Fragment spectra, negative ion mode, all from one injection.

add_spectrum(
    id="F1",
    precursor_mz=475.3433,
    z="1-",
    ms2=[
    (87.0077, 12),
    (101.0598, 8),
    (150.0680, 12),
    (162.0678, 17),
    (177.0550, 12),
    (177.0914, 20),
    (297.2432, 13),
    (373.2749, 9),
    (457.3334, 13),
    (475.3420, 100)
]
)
Ion formula C29H47O5-; adduct and structure open. Confidence 1.00. Collision energy 28.
Annotated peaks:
- m/z 475.3420 C29H47O5- precursor
- m/z 373.2749 C24H37O3- loss of C5H10O2
- m/z 297.2432 C18H33O3- loss of C11H14O2
- m/z 177.0914 C11H13O2-
- m/z 177.0550 C10H9O3-
- m/z 162.0678 C10H10O2-•
- m/z 150.0680 C9H10O2-•
- m/z 101.0598 C5H9O2-
- m/z 87.0077 C3H3O3-

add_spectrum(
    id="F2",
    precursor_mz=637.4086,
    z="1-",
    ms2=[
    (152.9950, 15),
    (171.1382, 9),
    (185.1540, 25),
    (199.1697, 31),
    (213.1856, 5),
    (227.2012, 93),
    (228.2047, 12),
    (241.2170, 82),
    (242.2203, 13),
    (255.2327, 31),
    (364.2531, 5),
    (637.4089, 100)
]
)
PG 26:0, C32H63O10P, [M-H]-; phosphatidylglycerol (or its isomer BMP) by its class-specific fragments. Collision energy 28.
Annotated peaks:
- m/z 637.4089 C32H62O10P- precursor
- m/z 255.2327 C16H31O2-
- m/z 241.2170 C15H29O2-
- m/z 227.2012 C14H27O2-
- m/z 213.1856 C13H25O2-
- m/z 199.1697 C12H23O2-
- m/z 185.1540 C11H21O2-
- m/z 171.1382 C10H19O2-
- m/z 152.9950 C3H6O5P-

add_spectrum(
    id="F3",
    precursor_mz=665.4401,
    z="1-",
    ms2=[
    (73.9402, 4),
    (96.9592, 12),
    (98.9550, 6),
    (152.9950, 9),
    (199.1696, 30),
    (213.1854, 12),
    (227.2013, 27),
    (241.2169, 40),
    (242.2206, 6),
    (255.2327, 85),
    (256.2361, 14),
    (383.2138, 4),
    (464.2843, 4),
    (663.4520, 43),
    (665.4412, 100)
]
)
Level 3: PG 28:0 | C34H67O10P | [M-H]-. Collision energy 28.
Annotated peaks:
- m/z 665.4412 C34H66O10P- precursor
- m/z 255.2327 C16H31O2-
- m/z 241.2169 C15H29O2-
- m/z 227.2013 C14H27O2-
- m/z 213.1854 C13H25O2-
- m/z 199.1696 C12H23O2-
- m/z 152.9950 C3H6O5P-

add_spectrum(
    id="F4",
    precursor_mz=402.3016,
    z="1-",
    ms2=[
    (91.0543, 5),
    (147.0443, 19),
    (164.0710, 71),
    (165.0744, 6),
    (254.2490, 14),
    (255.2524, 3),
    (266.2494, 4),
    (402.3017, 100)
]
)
Ion formula C25H40NO3-; adduct and structure open. Confidence 1.00. Collision energy 28.
Annotated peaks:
- m/z 402.3017 C25H40NO3- precursor
- m/z 266.2494 C17H32NO- loss of C8H8O2
- m/z 254.2490 C16H32NO- loss of C9H8O2
- m/z 164.0710 C9H10NO2-
- m/z 147.0443 C9H7O2-
- m/z 91.0543 C7H7-

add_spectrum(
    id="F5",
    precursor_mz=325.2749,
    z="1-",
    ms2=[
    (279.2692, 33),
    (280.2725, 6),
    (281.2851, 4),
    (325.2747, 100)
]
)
Ion formula C20H37O3-; adduct and structure open. Confidence 0.93. Collision energy 28.
Annotated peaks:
- m/z 325.2747 C20H37O3- precursor
- m/z 281.2851 C19H37O- loss of CO2
- m/z 279.2692 C19H35O- loss of CH2O2

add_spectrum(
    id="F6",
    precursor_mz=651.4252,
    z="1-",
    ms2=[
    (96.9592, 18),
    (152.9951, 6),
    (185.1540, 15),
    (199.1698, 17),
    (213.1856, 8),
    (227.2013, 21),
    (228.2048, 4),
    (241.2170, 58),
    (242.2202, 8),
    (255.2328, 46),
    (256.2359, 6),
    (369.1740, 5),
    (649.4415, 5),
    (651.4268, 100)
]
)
Fragments are those of a phosphatidylglycerol (or its isomer BMP). Mass fits PG 27:0, C33H65O10P, as [M-H]-. Collision energy 28.
Annotated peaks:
- m/z 651.4268 C33H64O10P- precursor
- m/z 255.2328 C16H31O2-
- m/z 241.2170 C15H29O2-
- m/z 227.2013 C14H27O2-
- m/z 213.1856 C13H25O2-
- m/z 199.1698 C12H23O2-
- m/z 185.1540 C11H21O2-
- m/z 152.9951 C3H6O5P-

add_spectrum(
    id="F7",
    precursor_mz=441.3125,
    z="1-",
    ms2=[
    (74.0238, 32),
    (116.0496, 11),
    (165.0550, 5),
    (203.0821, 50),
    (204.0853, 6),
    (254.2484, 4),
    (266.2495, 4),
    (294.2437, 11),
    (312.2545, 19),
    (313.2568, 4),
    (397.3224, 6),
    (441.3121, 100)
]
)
[M-H]- of C27H42N2O3: C16:0 N-Acyl Tryptophan, CCCCCCCCCCCCCCCC(=O)NC(Cc1c[nH]c2ccccc12)C(=O)O, or an isomer much like it. Class: Carboxylic acids and derivatives. Confidence 0.94. Collision energy 28.
Annotated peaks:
- m/z 441.3121 C27H41N2O3- precursor
- m/z 397.3224 C26H41N2O- loss of CO2
- m/z 312.2545 C18H34NO3- loss of C9H7N
- m/z 294.2437 C18H32NO2- loss of C9H9NO
- m/z 266.2495 C17H32NO- loss of C10H9NO2
- m/z 254.2484 C16H32NO- loss of C11H9NO2
- m/z 203.0821 C11H11N2O2-
- m/z 165.0550 C9H9O3-
- m/z 116.0496 C8H6N-
- m/z 74.0238 C2H4NO2-
Ranked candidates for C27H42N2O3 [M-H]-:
- C16:0 N-Acyl Tryptophan, CCCCCCCCCCCCCCCC(=O)NC(Cc1c[nH]c2ccccc12)C(=O)O, p=0.46
- none of these, p=0.54

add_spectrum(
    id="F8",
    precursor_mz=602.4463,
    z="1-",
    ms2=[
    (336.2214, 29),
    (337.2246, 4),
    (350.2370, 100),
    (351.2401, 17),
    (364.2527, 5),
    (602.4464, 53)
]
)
C33H64NO6S-; most likely C33H65NO6S as [M-H]-. No structure assigned. Confidence 0.92. Collision energy 28.
Annotated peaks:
- m/z 602.4464 C33H64NO6S- precursor
- m/z 364.2527 C18H38NO4S-
- m/z 350.2370 C17H36NO4S-
- m/z 336.2214 C16H34NO4S-

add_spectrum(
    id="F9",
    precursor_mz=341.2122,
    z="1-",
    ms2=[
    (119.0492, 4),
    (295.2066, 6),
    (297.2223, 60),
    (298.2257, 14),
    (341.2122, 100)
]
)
Ion formula C22H29O3-; adduct and structure open. Confidence 0.99. Collision energy 28.
Annotated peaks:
- m/z 341.2122 C22H29O3- precursor
- m/z 297.2223 C21H29O- loss of CO2
- m/z 295.2066 C21H27O- loss of CH2O2
- m/z 119.0492 C8H7O-

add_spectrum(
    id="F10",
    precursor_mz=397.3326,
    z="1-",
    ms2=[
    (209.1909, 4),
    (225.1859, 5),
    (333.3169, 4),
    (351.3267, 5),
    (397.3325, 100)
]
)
Ion formula C24H45O4-; adduct and structure open. Confidence 1.00. Collision energy 28.
Annotated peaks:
- m/z 397.3325 C24H45O4- precursor
- m/z 351.3267 C23H43O2- loss of CH2O2
- m/z 333.3169 C23H41O- loss of CH2O2 + H2O
- m/z 225.1859 C14H25O2- loss of C10H20O2
- m/z 209.1909 C14H25O- loss of C10H20O3

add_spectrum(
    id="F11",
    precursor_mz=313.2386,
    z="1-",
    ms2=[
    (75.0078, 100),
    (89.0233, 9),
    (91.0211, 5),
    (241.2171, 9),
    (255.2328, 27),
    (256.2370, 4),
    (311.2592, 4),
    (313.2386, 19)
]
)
C18H33O4-; most likely C18H34O4 as [M-H]-. No structure assigned. Confidence 0.90. Collision energy 28.
Annotated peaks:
- m/z 313.2386 C18H33O4- precursor
- m/z 255.2328 C16H31O2- loss of C2H2O2
- m/z 241.2171 C15H29O2- loss of C3H4O2
- m/z 75.0078 C2H3O3-
Ranked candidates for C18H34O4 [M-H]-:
- 2-hexadecanoyloxyacetic acid, CCCCCCCCCCCCCCCC(=O)OCC(=O)O, p=0.31
- none of these, p=0.69

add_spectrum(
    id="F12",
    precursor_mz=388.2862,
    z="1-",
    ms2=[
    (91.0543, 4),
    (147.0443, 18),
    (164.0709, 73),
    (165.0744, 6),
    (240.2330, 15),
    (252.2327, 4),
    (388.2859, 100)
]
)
Ion formula C24H38NO3-; adduct and structure open. Class: Carboxylic acids and derivatives. Confidence 1.00. Collision energy 28.
Annotated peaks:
- m/z 388.2859 C24H38NO3- precursor
- m/z 252.2327 C16H30NO- loss of C8H8O2
- m/z 240.2330 C15H30NO- loss of C9H8O2
- m/z 164.0709 C9H10NO2-
- m/z 147.0443 C9H7O2-
- m/z 91.0543 C7H7-
